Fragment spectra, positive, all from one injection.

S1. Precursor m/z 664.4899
523.4714 : 100 C33H63O4+ / 95.0854 : 74 C7H11+ /
57.0701 : 54 C4H9+ / 71.0855 : 53 C5H11+ /
81.0698 : 51 C6H9+ / 109.1010 : 48 C8H13+ /
83.0854 : 41 C6H11+ / 69.0699 : 39 C5H9+ /
85.1011 : 35 C6H13+ / 97.1011 : 30 C7H13+ /
123.1167 : 29 C9H15+ / 111.1167 : 27 C8H15+ /
137.1323 : 17 C10H17+ / 225.2209 : 17 C15H29O+ /
67.0542 : 16 C5H7+ / 268.2626 : 15 C17H34NO+ /
299.2570 : 14 C18H35O3+ / 125.1324 : 11 C9H17+ /
151.1481 : 8 C11H19+ / 55.0545 : 7 C4H7+ /
207.2096 : 7 C15H27+ / 165.1638 : 3
[M+H]+ of PE 30:0, C35H70NO8P (rule-based lipid annotation). Sum composition; the individual chains are not resolved. Retention 11.4 min.

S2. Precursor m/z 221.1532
111.0803 : 100 C7H11O+ / 121.0646 : 73 C8H9O+ /
175.1479 : 63 C13H19+ / 193.1585 : 63 C13H21O+ /
153.0908 : 57 C9H13O2+ / 221.1532 : 53 C14H21O2+ (precursor) /
137.0959 : 38 C9H13O+ / 90.9765 : 34 /
165.0908 : 34 C10H13O2+ / 109.1010 : 27 C8H13+ /
83.0854 : 26 C6H11+ / 133.1011 : 25 C10H13+ /
107.0854 : 24 C8H11+ / 57.0701 : 23 C4H9+ /
134.1089 : 18 C10H14+• / 69.0699 : 18 C5H9+ /
119.0853 : 17 C9H11+ / 121.1010 : 16 C9H13+ /
135.0802 : 16 C9H11O+ / 151.1116 : 16 C10H15O+ /
109.0647 : 15 C7H9O+ / 135.1167 : 13 C10H15+
Ion formula C14H21O2+; adduct and structure open. Confidence 1.00. Retention 11.4 min.

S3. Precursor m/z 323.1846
323.1843 : 100 C18H27O5+ (precursor) / 291.1583 : 76 C17H23O4+ /
305.1739 : 73 C18H25O4+ / 249.1116 : 18 C14H17O4+ /
239.1275 : 15 C13H19O4+ / 245.1528 : 15 C16H21O2+ /
57.0701 : 13 C4H9+ / 207.1013 : 12 C12H15O3+ /
235.0960 : 8 C13H15O4+ / 231.1374 : 7 C15H19O2+ /
217.1580 : 5 C15H21O+ / 199.1476 : 4 C15H19+ /
161.0957 : 4 C11H13O+ / 273.1474 : 3 C17H21O3+ /
179.1065 : 3 / 189.0906 : 3 /
265.1429 : 2 / 97.0646 : 2 /
157.1012 : 2 / 80.9477 : 2 /
247.1691 : 2 / 148.9697 : 2
C18H27O5+; most likely C18H26O5 as [M+H]+. No structure assigned. Confidence 0.95. Retention 11.5 min.

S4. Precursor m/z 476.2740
433.2317 : 100 C19H39NaO7P+ / 313.2729 : 45 C19H37O3+ /
415.2211 : 22 C19H37NaO6P+ / 120.9660 : 16 /
195.0029 : 13 C3H9NaO6P+ / 353.2644 : 7 /
145.9977 : 5 C2H6NNaO3P+ / 176.9922 : 4 C3H7NaO5P+ /
164.0084 : 3 C2H8NNaO4P+ / 95.0856 : 1 /
109.1011 : 1 / 335.2556 : 1 C19H36NaO3+ /
291.3482 : 1 / 211.1046 : 1 /
107.0737 : 1 / 356.1888 : 1
[M+Na]+ of LPE 16:0, C21H44NO7P; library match, given at the level the spectrum supports. The spectrum gives chain length, not branching or attachment site. Belongs to lysophosphatidylethanolamine. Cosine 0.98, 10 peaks. Retention 11.5 min.

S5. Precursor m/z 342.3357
298.3094 : 100 C19H40NO+ / 280.2990 : 30 C19H38N+ /
324.3250 : 20 C21H42NO+ / 312.3250 : 6 /
342.3354 : 5 C21H44NO2+ (precursor) / 86.0599 : 5 C4H8NO+ /
95.0853 : 5 / 282.2783 : 4 /
70.0652 : 4 C4H8N+ / 294.3141 : 3 /
81.0698 : 3 / 57.0700 : 2 C4H9+ /
109.1009 : 2 / 83.0854 : 2 /
88.0756 : 2 / 69.0699 : 2 /
97.1010 : 2 / 296.3306 : 2 C20H42N+ /
71.0854 : 2 C5H11+ / 111.1167 : 2 /
306.3148 : 2 / 74.0600 : 2 C3H8NO+
Level 3: related to the [M+H]+ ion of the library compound, CCCCCCCCCCCCCCCCCNC(CO)C(=O)O, with +CH2 -O (-1.9793 Da). So [M+H]+ of C21H43NO2. The scaffold is a hypothesis. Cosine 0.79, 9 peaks. Retention 11.5 min.

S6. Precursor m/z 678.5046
537.4868 : 100 C34H65O4+ / 95.0854 : 80 C7H11+ /
57.0700 : 63 C4H9+ / 71.0855 : 61 C5H11+ /
81.0697 : 60 C6H9+ / 109.1009 : 55 C8H13+ /
83.0853 : 53 C6H11+ / 85.1010 : 42 C6H13+ /
97.1010 : 41 C7H13+ / 69.0697 : 40 C5H9+ /
123.1165 : 37 C9H15+ / 111.1166 : 29 C8H15+ /
137.1322 : 24 C10H17+ / 67.0543 : 24 C5H7+ /
151.1478 : 16 C11H19+ / 299.2567 : 15 C18H35O3+ /
268.2627 : 13 C17H34NO+ / 239.2367 : 12 C16H31O+ /
313.2718 : 9 / 523.4694 : 8 /
55.0544 : 8 C4H7+ / 125.1326 : 7 C9H17+
PE 31:0, C36H72NO8P, [M+H]+; phosphatidylethanolamine by its class-specific fragments. Sum composition; the individual chains are not resolved. Retention 11.5 min.

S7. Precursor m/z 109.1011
67.0543 : 100 C5H7+ / 109.1011 : 47 C8H13+ (precursor) /
81.0698 : 44 C6H9+ / 79.0541 : 19 C6H7+ /
55.0545 : 10 C4H7+ / 65.0387 : 6 C5H5+ /
69.0699 : 6 C5H9+ / 67.9348 : 5 /
53.0389 : 4 C4H5+ / 91.0542 : 4 /
94.0411 : 4 / 107.0855 : 4 /
81.0447 : 2 / 107.1271 : 2
Ion formula C8H13+; adduct and structure open. May be an in-source fragment. Confidence 1.00. Retention 11.5 min.

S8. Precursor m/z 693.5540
552.5350 : 100 C35H70NO3+ / 326.3044 : 33 C20H40NO2+ /
534.5244 : 16 C35H68NO2+ / 308.2938 : 9 C20H38NO+ /
95.0854 : 4 C7H11+ / 81.0698 : 4 /
83.0854 : 3 / 109.1011 : 3 /
266.2834 : 3 / 284.2937 : 3 /
57.0701 : 2 / 67.0543 : 2 /
60.0446 : 2 / 97.1010 : 2 /
84.0443 : 2 / 123.1166 : 2 /
71.0855 : 2 / 69.0698 : 2 /
268.2621 : 1 / 340.3205 : 1 /
85.1011 : 1 / 158.1349 : 1
C37H78N2O7P+; most likely C37H77N2O7P as [M+H]+. No structure assigned. Class: Organic phosphoric acids and derivatives. Confidence 0.97. Retention 11.5 min.

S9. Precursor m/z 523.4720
95.0854 : 100 C7H11+ / 57.0701 : 97 C4H9+ /
71.0855 : 82 C5H11+ / 81.0698 : 70 C6H9+ /
69.0699 : 54 C5H9+ / 85.1011 : 53 C6H13+ /
109.1011 : 53 C8H13+ / 83.0854 : 47 C6H11+ /
123.1167 : 32 C9H15+ / 67.0543 : 31 C5H7+ /
97.1011 : 28 C7H13+ / 111.1167 : 20 C8H15+ /
137.1322 : 17 C10H17+ / 523.4713 : 13 C33H63O4+ (precursor) /
55.0545 : 10 C4H7+ / 125.1325 : 8 C9H17+ /
151.1480 : 6 C11H19+ / 225.2213 : 4 /
85.0647 : 3 / 207.2109 : 3 /
99.1168 : 2 / 179.8936 : 2
Ion formula C33H63O4+; adduct and structure open. Class: Glycerolipids. Confidence 1.00. Retention 11.5 min.

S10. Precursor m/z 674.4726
533.4559 : 100 C34H61O4+ / 95.0854 : 90 C7H11+ /
81.0698 : 78 C6H9+ / 109.1011 : 45 C8H13+ /
67.0543 : 41 C5H7+ / 83.0853 : 33 C6H11+ /
57.0700 : 31 C4H9+ / 97.1011 : 30 C7H13+ /
71.0855 : 30 C5H11+ / 123.1168 : 27 C9H15+ /
69.0698 : 27 C5H9+ / 93.0698 : 20 C7H9+ /
121.1011 : 19 C9H13+ / 268.2626 : 17 C17H34NO+ /
137.1324 : 17 C10H17+ / 79.0542 : 16 C6H7+ /
197.9832 : 12 / 135.1165 : 12 C10H15+ /
85.1011 : 11 C6H13+ / 107.0854 : 11 C8H11+ /
111.1167 : 11 C8H15+ / 151.1483 : 11 C11H19+
PE 31:2, C36H68NO8P, [M+H]+; phosphatidylethanolamine by its class-specific fragments. Retention 11.5 min.

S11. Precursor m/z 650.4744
509.4555 : 100 C32H61O4+ / 95.0854 : 61 C7H11+ /
57.0701 : 55 C4H9+ / 71.0855 : 53 C5H11+ /
97.1011 : 50 C7H13+ / 109.1010 : 49 C8H13+ /
81.0698 : 47 C6H9+ / 83.0854 : 44 C6H11+ /
85.1010 : 34 C6H13+ / 123.1167 : 32 C9H15+ /
69.0699 : 29 C5H9+ / 111.1165 : 29 C8H15+ /
137.1322 : 17 C10H17+ / 67.0544 : 13 C5H7+ /
225.2210 : 11 C15H29O+ / 299.2571 : 8 C18H35O3+ /
254.2472 : 8 C16H32NO+ / 151.1481 : 7 C11H19+ /
55.0545 : 6 C4H7+ / 211.2048 : 5 C14H27O+ /
240.2326 : 5 C15H30NO+ / 239.2360 : 4 C16H31O+
phosphatidylethanolamine; PE 29:0; C34H68NO8P; [M+H]+. Only the total of carbons and double bonds is known. Retention 11.5 min.

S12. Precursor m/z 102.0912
102.0912 : 100 C5H12NO+ (precursor) / 74.0600 : 57 C3H8NO+ /
74.0964 : 47 C4H12N+ / 58.0653 : 27 C3H8N+ /
72.0808 : 10 C4H10N+ / 56.0497 : 7 C3H6N+ /
57.0701 : 7 C4H9+ / 71.9518 : 4 /
60.0810 : 4 C3H10N+ / 84.0808 : 3 C5H10N+ /
56.9650 : 3 / 84.0890 : 3 /
71.8843 : 2 / 72.9077 : 2
Ion formula C5H12NO+; adduct and structure open. Confidence 1.00. Retention 11.6 min.

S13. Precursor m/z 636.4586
495.4401 : 100 C31H59O4+ / 95.0854 : 64 C7H11+ /
109.1011 : 60 C8H13+ / 83.0854 : 47 C6H11+ /
123.1167 : 47 C9H15+ / 97.1011 : 46 C7H13+ /
57.0701 : 45 C4H9+ / 71.0855 : 44 C5H11+ /
81.0698 : 40 C6H9+ / 85.1011 : 36 C6H13+ /
69.0699 : 23 C5H9+ / 67.0543 : 18 C5H7+ /
225.2213 : 17 C15H29O+ / 111.1168 : 15 C8H15+ /
240.2318 : 12 C15H30NO+ / 137.1322 : 11 C10H17+ /
271.2260 : 8 C16H31O3+ / 55.0545 : 7 C4H7+ /
299.2571 : 7 C18H35O3+ / 125.1324 : 7 C9H17+ /
179.1793 : 5 C13H23+ / 268.2628 : 4
PE 28:0, C33H66NO8P, [M+H]+; phosphatidylethanolamine by its class-specific fragments. Sum composition; the individual chains are not resolved. Retention 11.6 min.

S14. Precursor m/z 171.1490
171.1489 : 100 C9H19N2O+ (precursor) / 89.0708 : 83 C3H9N2O+ /
72.0443 : 49 C3H6NO+ / 83.0854 : 12 C6H11+ /
69.0699 : 10 C5H9+ / 57.0701 : 7 C4H9+ /
55.0545 : 6 C4H7+ / 88.9524 : 5 /
125.0960 : 4 C8H13O+ / 153.0911 : 4 /
111.0803 : 3 / 93.0696 : 3 /
50.9996 : 3 / 135.1159 : 3 /
73.0282 : 3 / 124.0462 : 3 /
133.1391 : 3 / 135.1098 : 2 /
71.0490 : 2
C9H19N2O+; most likely C9H18N2O as [M+H]+. No structure assigned. Confidence 0.90. Retention 11.6 min.
Candidates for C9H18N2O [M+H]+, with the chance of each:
- 24% 3-Cyclohexyl-1,1-dimethylurea, CN(C)C(=O)NC1CCCCC1
- 76% something else

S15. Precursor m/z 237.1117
209.1169 : 100 C12H17O3+ / 181.0493 : 57 C9H9O4+ /
191.1064 : 53 C12H15O2+ / 153.0545 : 47 C8H9O3+ /
111.0440 : 39 C6H7O2+ / 57.0701 : 36 C4H9+ /
237.1118 : 29 C13H17O4+ (precursor) / 195.1013 : 27 C11H15O3+ /
219.1016 : 15 C13H15O3+ / 181.1223 : 13 C11H17O2+ /
111.0806 : 13 C7H11O+ / 125.0597 : 13 C7H9O2+ /
163.1118 : 12 C11H15O+ / 163.0388 : 12 C9H7O3+ /
135.0441 : 9 C8H7O2+ / 121.1012 : 8 C9H13+ /
149.0961 : 8 C10H13O+ / 231.9946 : 7 /
83.0490 : 7 C5H7O+ / 139.0387 : 7 C7H7O3+ /
177.0912 : 5 C11H13O2+ / 125.0233 : 5 C6H5O3+
Ion formula C13H17O4+; adduct and structure open. Confidence 0.99. Retention 11.6 min.

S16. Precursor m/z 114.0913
114.0912 : 100 C6H12NO+ (precursor) / 79.0541 : 20 C6H7+ /
69.0699 : 15 C5H9+ / 96.0807 : 12 C6H10N+ /
97.0647 : 4 C6H9O+ / 72.9371 : 2 /
67.0542 : 2 C5H7+ / 55.0545 : 2 C4H7+ /
68.0495 : 2 C4H6N+ / 72.0807 : 2 C4H10N+ /
86.0964 : 1 C5H12N+ / 55.0181 : 1 C3H3O+ /
71.0855 : 1 C5H11+ / 71.0491 : 1 C4H7O+ /
70.0651 : 1 / 84.0807 : 1
Ion formula C6H12NO+; adduct and structure open. Confidence 1.00. Retention 11.6 min.

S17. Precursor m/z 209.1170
209.1170 : 100 C12H17O3+ (precursor) / 111.0440 : 37 C6H7O2+ /
181.1221 : 31 C11H17O2+ / 57.0701 : 31 C4H9+ /
153.0545 : 30 C8H9O3+ / 191.1065 : 30 C12H15O2+ /
125.0596 : 25 C7H9O2+ / 163.1116 : 21 C11H15O+ /
83.0490 : 16 C5H7O+ / 109.0283 : 14 C6H5O2+ /
149.0959 : 11 C10H13O+ / 121.1010 : 10 C9H13+ /
107.0490 : 9 C7H7O+ / 97.0647 : 8 C6H9O+ /
135.0439 : 7 C8H7O2+ / 145.1010 : 6 C11H13+ /
135.1168 : 6 C10H15+ / 165.0911 : 6 C10H13O2+ /
93.0698 : 5 C7H9+ / 119.0853 : 4 C9H11+ /
107.0853 : 4 C8H11+ / 127.0750 : 4 C7H11O2+
Ion formula C12H17O3+; adduct and structure open. Confidence 1.00. Retention 11.6 min.

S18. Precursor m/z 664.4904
523.4714 : 100 C33H63O4+ / 95.0854 : 71 C7H11+ /
57.0701 : 58 C4H9+ / 71.0855 : 52 C5H11+ /
81.0698 : 49 C6H9+ / 109.1011 : 47 C8H13+ /
69.0699 : 38 C5H9+ / 83.0854 : 34 C6H11+ /
123.1167 : 33 C9H15+ / 85.1011 : 33 C6H13+ /
97.1011 : 29 C7H13+ / 111.1167 : 25 C8H15+ /
67.0542 : 19 C5H7+ / 137.1324 : 18 C10H17+ /
225.2208 : 17 C15H29O+ / 268.2629 : 15 C17H34NO+ /
299.2570 : 15 C18H35O3+ / 125.1323 : 10 C9H17+ /
151.1480 : 10 C11H19+ / 207.2105 : 8 C15H27+ /
55.0544 : 6 C4H7+ / 99.1166 : 3
Lipid: PE 30:0 (C35H70NO8P, [M+H]+). Retention 11.6 min.

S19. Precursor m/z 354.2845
103.0753 : 100 C5H11O2+ / 76.0392 : 29 /
59.0493 : 23 C3H7O+ / 87.0441 : 15 C4H7O2+ /
95.0854 : 9 C7H11+ / 109.1013 : 6 C8H13+ /
80.9478 : 6 / 119.0699 : 6 C5H11O3+ /
81.0697 : 5 C6H9+ / 101.0959 : 5 C6H13O+ /
89.0595 : 4 / 107.0854 : 4 /
67.0543 : 4 / 127.9008 : 3 /
121.1010 : 3 / 224.2696 : 3 /
163.1327 : 3 / 81.9249 : 3 /
300.7860 : 3 / 56.9991 : 2
Ion formula C17H40NO6+; adduct and structure open. Confidence 0.91. Retention 11.6 min.

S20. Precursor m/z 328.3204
284.2940 : 100 C18H38NO+ / 310.3093 : 41 C20H40NO+ /
293.2831 : 34 C20H37O+ / 95.0853 : 26 C7H11+ /
328.3202 : 23 C20H42NO2+ (precursor) / 97.0647 : 20 C6H9O+ /
83.0854 : 20 C6H11+ / 81.0699 : 18 C6H9+ /
109.1010 : 18 C8H13+ / 97.1011 : 16 C7H13+ /
60.0445 : 14 C2H6NO+ / 69.0699 : 14 C5H9+ /
67.0543 : 12 C5H7+ / 121.1010 : 12 C9H13+ /
135.1167 : 11 C10H15+ / 282.2782 : 10 C18H36NO+ /
266.2838 : 10 C18H36N+ / 57.0701 : 10 C4H9+ /
280.2991 : 9 C19H38N+ / 71.0491 : 9 C4H7O+ /
71.0855 : 8 C5H11+ / 282.3147 : 8 C19H40N+
C20H42NO2+; most likely C20H41NO2 as [M+H]+. No structure assigned. Confidence 0.77. Retention 11.6 min.

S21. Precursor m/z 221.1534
111.0803 : 100 C7H11O+ / 121.0647 : 71 C8H9O+ /
193.1586 : 65 C13H21O+ / 175.1480 : 60 C13H19+ /
153.0908 : 57 C9H13O2+ / 221.1533 : 52 C14H21O2+ (precursor) /
137.0960 : 41 C9H13O+ / 165.0908 : 32 C10H13O2+ /
90.9766 : 31 / 83.0854 : 29 C6H11+ /
107.0854 : 29 C8H11+ / 133.1011 : 27 C10H13+ /
109.1011 : 27 C8H13+ / 57.0701 : 26 C4H9+ /
134.1088 : 17 C10H14+• / 151.1116 : 17 C10H15O+ /
69.0699 : 17 C5H9+ / 135.0803 : 17 C9H11O+ /
121.1010 : 16 C9H13+ / 119.0854 : 15 C9H11+ /
135.1168 : 13 C10H15+ / 203.1427 : 13 C14H19O+
Ion formula C14H21O2+; adduct and structure open. Confidence 1.00. Retention 11.6 min.

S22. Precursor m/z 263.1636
263.1634 : 100 C16H23O3+ (precursor) / 221.1168 : 51 C13H17O3+ /
206.0934 : 32 C12H14O3+• / 208.1090 : 30 C12H16O3+• /
248.1400 : 20 C15H20O3+• / 232.1452 : 6 C15H20O2+• /
235.1322 : 5 C14H19O3+ / 233.1161 : 3 C14H17O3+ /
64.9775 : 2 / 189.0908 : 2 C12H13O2+ /
216.1138 : 2 / 193.0854 : 2 C11H13O3+ /
175.0752 : 2 / 95.0854 : 2 /
220.1093 : 2 / 176.0831 : 2 /
207.1015 : 1 / 167.1450 : 1 /
169.8592 : 1 / 222.9910 : 1 /
156.1943 : 1 / 135.1213 : 1
Ion formula C16H23O3+; adduct and structure open. Confidence 0.99. Retention 11.7 min.

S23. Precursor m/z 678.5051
537.4874 : 100 C34H65O4+ / 95.0854 : 97 C7H11+ /
57.0701 : 78 C4H9+ / 109.1011 : 75 C8H13+ /
71.0855 : 68 C5H11+ / 81.0698 : 66 C6H9+ /
85.1011 : 51 C6H13+ / 83.0854 : 48 C6H11+ /
69.0699 : 45 C5H9+ / 97.1011 : 42 C7H13+ /
123.1167 : 34 C9H15+ / 137.1326 : 25 C10H17+ /
67.0542 : 23 C5H7+ / 111.1168 : 23 C8H15+ /
268.2628 : 18 C17H34NO+ / 125.1322 : 11 C9H17+ /
239.2369 : 10 C16H31O+ / 313.2729 : 10 C19H37O3+ /
55.0545 : 10 C4H7+ / 299.2570 : 9 C18H35O3+ /
151.1483 : 9 C11H19+ / 221.2262 : 6 C16H29+
PE 31:0, C36H72NO8P, [M+H]+; phosphatidylethanolamine by its class-specific fragments. Only the total of carbons and double bonds is known. Retention 11.7 min.

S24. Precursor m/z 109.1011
67.0542 : 100 C5H7+ / 109.1011 : 51 C8H13+ (precursor) /
81.0698 : 45 C6H9+ / 79.0542 : 17 C6H7+ /
55.0544 : 13 C4H7+ / 94.0412 : 7 /
107.0854 : 5 / 65.0387 : 5 C5H5+ /
91.0542 : 5 / 69.0699 : 5 C5H9+ /
107.0490 : 4 / 53.0388 : 4 C4H5+ /
67.9349 : 3 / 67.0050 : 2 /
81.0332 : 2
Ion formula C8H13+; adduct and structure open. Confidence 1.00. May be an in-source fragment of S20. Retention 11.7 min.

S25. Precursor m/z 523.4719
95.0854 : 100 C7H11+ / 57.0701 : 96 C4H9+ /
71.0855 : 90 C5H11+ / 81.0698 : 77 C6H9+ /
85.1011 : 62 C6H13+ / 109.1011 : 57 C8H13+ /
69.0699 : 55 C5H9+ / 83.0854 : 44 C6H11+ /
67.0543 : 30 C5H7+ / 123.1167 : 28 C9H15+ /
97.1011 : 28 C7H13+ / 111.1167 : 20 C8H15+ /
137.1323 : 14 C10H17+ / 55.0545 : 12 C4H7+ /
523.4718 : 11 C33H63O4+ (precursor) / 125.1324 : 7 C9H17+ /
151.1481 : 6 C11H19+ / 225.2207 : 5 C15H29O+ /
99.0803 : 4 / 85.0648 : 3 /
207.2110 : 3 / 375.3340 : 2
Ion formula C33H63O4+; adduct and structure open. Class: Glycerolipids. Confidence 1.00. Retention 11.7 min.

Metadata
Organism or sample type: Bacteroides thetaiotaomicron
Preparation in this study: Bacterial cultures grown anaerobically in minimal medium with alkyne palmitic acid or 13C-labelled precursors; lipids analysed by LC-MS/MS on Q Exactive HF (ddMS2) and TSQ Quantis (PRM), positive mode.
Treatment: alkyne palmitic acid
Method: positive mode, data-dependent MS2
Genotype: wild type
Strain: VPI-5482
Project: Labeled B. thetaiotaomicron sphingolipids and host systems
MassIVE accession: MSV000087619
